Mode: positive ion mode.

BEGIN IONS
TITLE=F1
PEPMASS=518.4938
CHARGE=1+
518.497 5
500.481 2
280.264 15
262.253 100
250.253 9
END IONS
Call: Composition C34H64NO2+; not identified further. Likely class: Sphingolipids.
Peaks: m/z 250.253 C17H32N+ | m/z 262.253 C18H32N+ | m/z 280.264 C18H34NO+ | m/z 518.497 C34H64NO2+ precursor

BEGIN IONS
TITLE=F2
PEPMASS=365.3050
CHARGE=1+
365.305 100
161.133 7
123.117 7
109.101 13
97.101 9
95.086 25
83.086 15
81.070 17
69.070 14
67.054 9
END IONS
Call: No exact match. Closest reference: MG 16:1 ([M+H-H2O]+ 311.2581), shifted by +54.0470 (+C4H6). That gives C23H41O3+. The link is tentative.
Peaks: m/z 67.054 C5H7+ | m/z 69.070 C5H9+ | m/z 81.070 C6H9+ | m/z 83.086 C6H11+ | m/z 95.086 C7H11+ | m/z 97.101 C7H13+ | m/z 109.101 C8H13+ | m/z 123.117 C9H15+ | m/z 161.133 C12H17+ | m/z 365.305 C23H41O3+ precursor

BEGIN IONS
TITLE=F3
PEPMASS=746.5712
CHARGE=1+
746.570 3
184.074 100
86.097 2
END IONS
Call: Likely formula C41H80NO8P ([M+H]+, ion C41H81NO8P+). Likely class: Glycerophospholipids.
Peaks: m/z 184.074 C5H15NO4P+ | m/z 746.570 C41H81NO8P+ precursor

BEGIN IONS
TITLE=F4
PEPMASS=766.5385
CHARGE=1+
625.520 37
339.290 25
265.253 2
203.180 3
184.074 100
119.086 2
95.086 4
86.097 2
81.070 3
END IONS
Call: Composition C43H77NO8P+; not identified further. Likely class: Glycerophospholipids.
Peaks: m/z 184.074 C5H15NO4P+ | m/z 339.290 C21H39O3+ | m/z 625.520 C41H69O4+

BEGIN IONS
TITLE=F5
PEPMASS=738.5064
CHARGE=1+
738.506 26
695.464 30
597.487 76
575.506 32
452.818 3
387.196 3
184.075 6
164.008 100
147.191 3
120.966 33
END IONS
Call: Composition C39H74NNaO8P+; not identified further. Likely class: Glycerophospholipids.
Peaks: m/z 164.008 C2H8NNaO4P+ | m/z 575.506 C37H67O4+ | m/z 695.464 C37H69NaO8P+ (C2H5N lost) | m/z 738.506 C39H74NNaO8P+ precursor

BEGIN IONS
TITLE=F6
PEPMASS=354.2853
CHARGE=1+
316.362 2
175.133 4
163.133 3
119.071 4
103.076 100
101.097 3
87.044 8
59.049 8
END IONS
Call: Likely formula C17H36O6 ([M+NH4]+, ion C17H40NO6+). Likely class: Organooxygen compounds.
Chance of each structure for C17H36O6 [M+NH4]+: CCCCOCCOCCOCOCCOCCOCCCC, p=42% | something else, p=58%
Peaks: m/z 59.049 C3H7O+ | m/z 87.044 C4H7O2+ | m/z 103.076 C5H11O2+

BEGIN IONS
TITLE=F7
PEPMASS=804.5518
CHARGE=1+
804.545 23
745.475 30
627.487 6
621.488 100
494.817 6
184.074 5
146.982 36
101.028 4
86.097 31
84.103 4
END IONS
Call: Likely formula C44H80NO8P ([M+Na]+, ion C44H80NNaO8P+). Likely class: Glycerophospholipids.
Peaks: m/z 86.097 C5H12N+ | m/z 146.982 C2H5NaO4P+ | m/z 627.487 C38H69NaO3P+ | m/z 804.545 C44H80NNaO8P+ precursor

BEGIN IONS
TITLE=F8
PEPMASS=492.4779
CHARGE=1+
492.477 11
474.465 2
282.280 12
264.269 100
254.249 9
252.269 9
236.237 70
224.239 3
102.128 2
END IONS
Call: Composition C32H62NO2+; not identified further. Likely class: Sphingolipids.
Peaks: m/z 236.237 C16H30N+ | m/z 252.269 C17H34N+ | m/z 254.249 C16H32NO+ | m/z 264.269 C18H34N+ | m/z 282.280 C18H36NO+ | m/z 492.477 C32H62NO2+ precursor

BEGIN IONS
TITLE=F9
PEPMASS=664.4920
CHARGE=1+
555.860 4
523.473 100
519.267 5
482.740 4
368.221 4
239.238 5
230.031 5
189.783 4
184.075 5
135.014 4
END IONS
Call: PE 30:0, C35H70NO8P, [M+H]+; phosphatidylethanolamine by its class-specific fragments. Only the total of carbons and double bonds is known.
Peaks: m/z 239.238 C16H31O+ | m/z 368.221 C16H35NO6P+ | m/z 523.473 C33H63O4+

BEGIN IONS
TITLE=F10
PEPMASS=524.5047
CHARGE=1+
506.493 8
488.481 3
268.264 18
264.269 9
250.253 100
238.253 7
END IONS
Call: Likely formula C33H65NO3 ([M+H]+, ion C33H66NO3+). Likely class: Sphingolipids.
Peaks: m/z 238.253 C16H32N+ | m/z 250.253 C17H32N+ | m/z 264.269 C18H34N+ | m/z 268.264 C17H34NO+ | m/z 506.493 C33H64NO2+ (H2O lost)

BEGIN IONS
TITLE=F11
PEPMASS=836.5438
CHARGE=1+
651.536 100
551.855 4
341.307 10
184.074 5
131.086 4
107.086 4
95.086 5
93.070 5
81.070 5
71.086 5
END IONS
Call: phosphatidylserine; PS 40:6; C46H78NO10P; [M+H]+.
Peaks: m/z 71.086 C5H11+ | m/z 81.070 C6H9+ | m/z 93.070 C7H9+ | m/z 95.086 C7H11+ | m/z 341.307 C21H41O3+

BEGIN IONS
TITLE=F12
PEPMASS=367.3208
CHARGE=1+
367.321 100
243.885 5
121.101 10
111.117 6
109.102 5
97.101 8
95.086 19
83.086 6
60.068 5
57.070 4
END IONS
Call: Composition C23H43O3+; not identified further.
Peaks: m/z 57.070 C4H9+ | m/z 83.086 C6H11+ | m/z 95.086 C7H11+ | m/z 97.101 C7H13+ | m/z 109.102 C8H13+ | m/z 111.117 C8H15+ | m/z 121.101 C9H13+ | m/z 367.321 C23H43O3+ precursor

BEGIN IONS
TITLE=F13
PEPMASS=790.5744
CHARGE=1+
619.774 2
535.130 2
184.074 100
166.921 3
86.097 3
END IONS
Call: Lipid: PC O-38:7 (C46H80NO7P, [M+H]+).
Peaks: m/z 184.074 C5H15NO4P+

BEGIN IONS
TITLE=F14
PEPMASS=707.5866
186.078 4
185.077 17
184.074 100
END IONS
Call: Unassigned.

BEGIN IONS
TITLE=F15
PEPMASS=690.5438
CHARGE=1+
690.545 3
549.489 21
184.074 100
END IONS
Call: Likely formula C38H76NO7P ([M+H]+, ion C38H77NO7P+). Likely class: Glycerophospholipids.
Peaks: m/z 184.074 C5H15NO4P+ | m/z 549.489 C35H65O4+ | m/z 690.545 C38H77NO7P+ precursor

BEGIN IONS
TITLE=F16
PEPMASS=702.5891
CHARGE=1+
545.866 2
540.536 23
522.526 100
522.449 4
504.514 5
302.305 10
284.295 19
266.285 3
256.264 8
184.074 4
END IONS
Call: [M+H]+ of C40H79NO8. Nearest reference: HexCer 34:0;O2; the fit is partial. Compound class: hexosylceramide. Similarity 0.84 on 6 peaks.
Peaks: m/z 256.264 C16H34NO+ | m/z 266.285 C18H36N+ | m/z 284.295 C18H38NO+ | m/z 504.514 C34H66NO+ | m/z 522.526 C34H68NO2+ | m/z 540.536 C34H70NO3+

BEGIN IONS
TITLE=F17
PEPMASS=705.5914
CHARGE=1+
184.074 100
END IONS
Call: Composition C39H82N2O6P+; not identified further. Likely class: Sphingolipids.
Peaks: m/z 184.074 C5H15NO4P+

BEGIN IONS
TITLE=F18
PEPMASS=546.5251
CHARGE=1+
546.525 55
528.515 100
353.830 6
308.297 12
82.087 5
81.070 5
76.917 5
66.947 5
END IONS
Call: Ion formula probably C36H68NO2+.
Peaks: m/z 81.070 C6H9+ | m/z 308.297 C20H38NO+ | m/z 528.515 C36H66NO+ (H2O lost) | m/z 546.525 C36H68NO2+ precursor

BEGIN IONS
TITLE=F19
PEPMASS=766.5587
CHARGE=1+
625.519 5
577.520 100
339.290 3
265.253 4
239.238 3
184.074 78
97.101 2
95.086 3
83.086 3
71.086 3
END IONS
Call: Composition C40H81NO10P+; not identified further. Likely class: Glycerophospholipids.
Peaks: m/z 184.074 C5H15NO4P+ | m/z 577.520 C37H69O4+ | m/z 625.519 C34H74O7P+

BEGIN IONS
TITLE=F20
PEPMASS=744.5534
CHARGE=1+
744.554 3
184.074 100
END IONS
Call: Likely formula C41H78NO8P ([M+H]+, ion C41H79NO8P+). Likely class: Glycerophospholipids.
Peaks: m/z 184.074 C5H15NO4P+ | m/z 744.554 C41H79NO8P+ precursor

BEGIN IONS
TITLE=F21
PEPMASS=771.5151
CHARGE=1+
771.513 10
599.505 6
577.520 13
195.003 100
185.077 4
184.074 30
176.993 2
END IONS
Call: No confident match or formula.

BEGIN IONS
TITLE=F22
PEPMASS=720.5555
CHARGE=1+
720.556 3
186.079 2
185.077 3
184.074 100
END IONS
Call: [M+H]+ of PC 31:0, C39H78NO8P.
Peaks: m/z 184.074 C5H15NO4P+ | m/z 720.556 C39H79NO8P+ precursor

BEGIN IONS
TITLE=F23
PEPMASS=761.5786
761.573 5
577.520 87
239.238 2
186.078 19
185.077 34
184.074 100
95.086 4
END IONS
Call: No annotation.

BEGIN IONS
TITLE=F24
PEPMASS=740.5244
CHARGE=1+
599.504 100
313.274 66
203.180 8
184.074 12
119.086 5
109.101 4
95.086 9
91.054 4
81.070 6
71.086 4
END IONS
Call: Composition C41H75NO8P+; not identified further. Likely class: Glycerophospholipids.
Peaks: m/z 71.086 C5H11+ | m/z 81.070 C6H9+ | m/z 91.054 C7H7+ | m/z 95.086 C7H11+ | m/z 109.101 C8H13+ | m/z 119.086 C9H11+ | m/z 184.074 C5H15NO4P+ | m/z 203.180 C15H23+ | m/z 313.274 C19H37O3+ | m/z 599.504 C39H67O4+

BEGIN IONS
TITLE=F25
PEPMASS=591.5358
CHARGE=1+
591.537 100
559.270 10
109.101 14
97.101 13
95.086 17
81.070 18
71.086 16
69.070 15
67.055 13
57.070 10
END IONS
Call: Ion formula probably C38H71O4+.
Peaks: m/z 57.070 C4H9+ | m/z 67.055 C5H7+ | m/z 69.070 C5H9+ | m/z 71.086 C5H11+ | m/z 81.070 C6H9+ | m/z 95.086 C7H11+ | m/z 97.101 C7H13+ | m/z 109.101 C8H13+ | m/z 591.537 C38H71O4+ precursor

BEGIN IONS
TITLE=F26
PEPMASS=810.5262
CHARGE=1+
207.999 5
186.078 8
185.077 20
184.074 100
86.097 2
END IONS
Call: Composition C42H78NNaO10P+; not identified further. Likely class: Glycerophospholipids. This ion alone may not settle the call.
Peaks: m/z 207.999 C3H8NNaO6P+

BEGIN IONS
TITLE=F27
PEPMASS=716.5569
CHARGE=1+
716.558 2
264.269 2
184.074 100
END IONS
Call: [M+H]+ of PC O-32:2, C40H78NO7P.
Peaks: m/z 184.074 C5H15NO4P+ | m/z 716.558 C40H79NO7P+ precursor

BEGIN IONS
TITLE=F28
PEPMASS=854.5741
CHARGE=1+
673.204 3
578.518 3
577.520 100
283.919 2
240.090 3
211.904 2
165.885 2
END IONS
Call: Fragments are those of a phosphatidylinositol. Mass fits PI 34:1, C43H81O13P, as [M+NH4]+. Sum composition; the individual chains are not resolved.
Peaks: m/z 577.520 C37H69O4+

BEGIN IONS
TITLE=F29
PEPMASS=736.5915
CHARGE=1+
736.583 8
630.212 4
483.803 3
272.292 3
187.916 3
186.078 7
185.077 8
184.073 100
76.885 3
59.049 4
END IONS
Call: No confident match or formula.

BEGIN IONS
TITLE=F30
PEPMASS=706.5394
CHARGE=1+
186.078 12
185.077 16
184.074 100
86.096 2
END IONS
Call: phosphatidylcholine; PC 30:0; C38H76NO8P; [M+H]+.
Peaks: m/z 184.074 C5H15NO4P+

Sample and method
Organism or sample type: Homo sapiens
Mass spectrometer: Thermo Q Exactive Orbitrap
Preparation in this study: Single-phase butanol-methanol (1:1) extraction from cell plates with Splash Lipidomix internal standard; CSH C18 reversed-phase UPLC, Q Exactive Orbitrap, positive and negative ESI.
Material: LNCaP AI cells
Strain: LNCaP AI
Method: positive polarity, reversed-phase C18
Extract: butanol-methanol (1:1)
Sample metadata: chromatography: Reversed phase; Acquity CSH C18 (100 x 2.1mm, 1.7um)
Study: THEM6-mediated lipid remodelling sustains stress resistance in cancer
